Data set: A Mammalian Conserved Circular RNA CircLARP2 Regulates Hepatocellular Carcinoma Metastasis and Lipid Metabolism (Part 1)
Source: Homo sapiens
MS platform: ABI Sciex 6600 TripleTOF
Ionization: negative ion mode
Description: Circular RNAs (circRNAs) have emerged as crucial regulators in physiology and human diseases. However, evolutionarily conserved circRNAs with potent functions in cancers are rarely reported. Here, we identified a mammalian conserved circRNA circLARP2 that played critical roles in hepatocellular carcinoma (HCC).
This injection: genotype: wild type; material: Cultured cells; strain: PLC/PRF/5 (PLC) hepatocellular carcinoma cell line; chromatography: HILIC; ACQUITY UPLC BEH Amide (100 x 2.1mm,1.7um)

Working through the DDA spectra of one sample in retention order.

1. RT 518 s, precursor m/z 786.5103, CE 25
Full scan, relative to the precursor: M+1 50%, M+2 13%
140.012 = 8 = C2H7NO4P- / 196.038 = 6 = C5H11NO5P- / 229.197 = 7 = C17H25- / 279.234 = 93 = C18H31O2- / 283.244 = 45 = C21H31- / 303.233 = 3 / 327.234 = 100 = C22H31O2- / 476.281 = 17 = C30H38NO4- / 726.516 = 3 / 786.514 = 24 = precursor
ID: phosphatidylethanolamine; PE 18:2_22:6; C45H74NO8P; [M-H]-. Chain lengths come from the fragments; sn-positions and double-bond positions are open.

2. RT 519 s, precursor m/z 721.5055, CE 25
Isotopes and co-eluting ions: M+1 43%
78.958 = 7 / 152.996 = 12 = C3H6O5P- / 255.234 = 100 = C16H31O2- / 281.249 = 23 = C18H33O2- / 301.947 = 14 / 661.527 = 12 / 680.837 = 6 / 721.506 = 16 = precursor
ID: PG 16:0_16:0, C38H75O10P, [M-H]-; phosphatidylglycerol (or its isomer BMP) by its class-specific fragments.

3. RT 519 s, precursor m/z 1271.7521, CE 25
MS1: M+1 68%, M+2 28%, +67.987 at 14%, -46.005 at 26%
85.029 = 13 = C4H5O2- / 89.024 = 34 / 100.040 = 30 / 101.024 = 43 / 113.024 = 97 / 119.034 = 36 = C4H7O4- / 143.035 = 26 = C6H7O4- / 161.045 = 72 = C6H9O5- / 179.056 = 21 = C6H11O6- / 220.084 = 27 = C8H14NO6- / 221.068 = 13 = C8H13O7- / 698.562 = 17 / 1022.666 = 14 = C52H96NO18- / 1225.748 = 100 = C60H109N2O23- (loss of CH2O2)
ID: The ion is C61H111N2O25-.

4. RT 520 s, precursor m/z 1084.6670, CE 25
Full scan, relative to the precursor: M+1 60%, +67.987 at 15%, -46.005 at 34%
89.024 = 27 / 101.024 = 38 / 113.024 = 17 = C5H5O3- / 119.035 = 12 = C4H7O4- / 143.035 = 20 = C6H7O4- / 161.045 = 70 = C6H9O5- / 179.056 = 44 = C6H11O6- / 221.067 = 31 = C8H13O7- / 263.078 = 11 = C10H15O8- / 534.494 = 19 / 552.503 = 9 / 696.545 = 10 = C40H74NO8- / 714.554 = 29 = C40H76NO9- / 1038.663 = 100 = C52H96NO19- (loss of CH2O2)
ID: The ion is C53H98NO21-. Class: Sphingolipids.

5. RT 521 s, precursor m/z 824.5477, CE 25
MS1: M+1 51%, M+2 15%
168.043 = 4 = C4H11NO4P- / 255.234 = 51 = C16H31O2- / 257.228 = 18 = C19H29- / 301.218 = 100 = C20H29O2- / 480.311 = 8 = C23H47NO7P- / 764.527 = 42 = C43H75NO8P- (loss of C2H4O2)
ID: phosphatidylcholine; PC 16:0_20:5; C44H78NO8P; [M+HCOO]-.

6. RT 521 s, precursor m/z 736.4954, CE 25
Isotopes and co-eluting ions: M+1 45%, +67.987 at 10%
140.011 = 4 / 196.038 = 3 / 227.202 = 27 = C14H27O2- / 241.218 = 27 = C15H29O2- / 253.218 = 44 = C16H29O2- / 259.244 = 7 = C19H31- / 303.234 = 100 = C20H31O2- / 450.264 = 7 = C21H41NO7P- / 676.495 = 14 / 736.495 = 15 = precursor
ID: PE 16:1_20:4, C41H72NO8P, [M-H]-; phosphatidylethanolamine by its class-specific fragments.

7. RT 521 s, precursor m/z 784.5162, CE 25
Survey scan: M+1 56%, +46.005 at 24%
78.958 = 26 / 152.995 = 49 = C3H6O5P- / 279.234 = 44 = C18H31O2- / 281.250 = 100 = C18H33O2- / 307.267 = 4 / 364.166 = 3 / 415.227 = 12 = C21H36O6P- / 417.242 = 56 = C21H38O6P- / 433.237 = 4 / 435.254 = 22 = C21H40O7P- / 697.484 = 64 = C39H70O8P- (loss of C3H5NO2) / 784.520 = 13 = precursor
ID: Head-group and chain ions give phosphatidylserine: PS 18:1_18:2, C42H76NO10P, [M-H]-.

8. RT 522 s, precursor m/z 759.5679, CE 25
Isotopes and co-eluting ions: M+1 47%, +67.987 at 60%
78.958 = 17 / 152.995 = 21 / 168.043 = 22 = C4H11NO4P- / 253.218 = 5 = C16H29O2- / 255.234 = 13 = C16H31O2- / 256.238 = 10 / 267.235 = 12 = C17H31O2- / 279.234 = 5 = C18H31O2- / 281.250 = 22 = C18H33O2- / 282.253 = 7 / 391.229 = 7 = C26H31O3- / 418.248 = 6 / 672.472 = 19 / 699.547 = 100 = C39H76N2O6P- (loss of C2H4O2)
ID: Lipid: SM 35:2;O2 (C40H79N2O6P, [M+HCOO]-).

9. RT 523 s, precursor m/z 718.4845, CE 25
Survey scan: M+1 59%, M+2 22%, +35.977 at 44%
140.012 = 5 = C2H7NO4P- / 196.039 = 5 = C5H11NO5P- / 229.196 = 7 = C17H25- / 253.219 = 7 = C16H29O2- / 255.235 = 6 / 283.244 = 43 = C21H31- / 299.203 = 3 / 301.217 = 4 / 327.234 = 100 = C22H31O2- / 390.245 = 12 = C26H32NO2- / 408.253 = 35 = C19H39NO6P- / 442.503 = 3 / 534.725 = 3 / 718.482 = 29 = precursor
ID: Lipid PE O-36:7 (C41H70NO7P, [M-H]-); chains and positions are not fixed.

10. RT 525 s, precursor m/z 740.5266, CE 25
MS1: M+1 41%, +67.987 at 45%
168.043 = 6 = C4H11NO4P- / 224.070 = 4 = C7H15NO5P- / 227.201 = 8 = C14H27O2- / 251.203 = 7 = C16H27O2- / 253.218 = 95 = C16H29O2- / 255.234 = 27 = C16H31O2- / 277.218 = 43 = C18H29O2- / 279.234 = 100 = C18H31O2- / 281.250 = 8 = C18H33O2- / 305.250 = 21 = C20H33O2- / 478.295 = 4 = C23H45NO7P- / 740.526 = 26 = precursor
ID: C41H75NO8P-; most likely C41H76NO8P as [M-H]-. No structure assigned. Class: Glycerophospholipids.
Structure candidates for C41H76NO8P [M-H]-, most likely first: CCCCCC=CCC=CCCCCCCCC(=O)OCC(COP(=O)(O)OCCN(C)C)OC(=O)CCCCCCCC=CCCCCCC (0.13); CCCCCC=CCC=CCCCCCCCC(=O)OC(COC(=O)CCCCCCCC=CCCCCCC)COP(=O)(O)OCCN(C)C (0.05); other (0.82)

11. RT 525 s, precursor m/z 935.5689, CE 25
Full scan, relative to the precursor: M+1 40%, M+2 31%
78.958 = 10 = O3P- / 84.046 = 9 / 152.996 = 20 = C3H6O5P- / 241.013 = 40 = C6H10O8P- / 269.131 = 11 / 281.250 = 44 = C18H33O2- / 355.266 = 26 = C24H35O2- / 417.242 = 17 = C21H38O6P- / 579.299 = 12 / 817.186 = 11 / 935.572 = 100 = precursor
ID: [M-H]- of PI 18:1_24:6, C51H85O13P (rule-based lipid annotation).

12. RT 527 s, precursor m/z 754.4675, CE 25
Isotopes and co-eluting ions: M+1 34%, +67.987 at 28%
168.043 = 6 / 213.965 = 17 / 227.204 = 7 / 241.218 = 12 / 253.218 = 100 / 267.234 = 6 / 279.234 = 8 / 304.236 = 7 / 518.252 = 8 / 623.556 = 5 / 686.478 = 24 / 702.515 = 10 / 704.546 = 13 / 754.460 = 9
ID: Unknown.
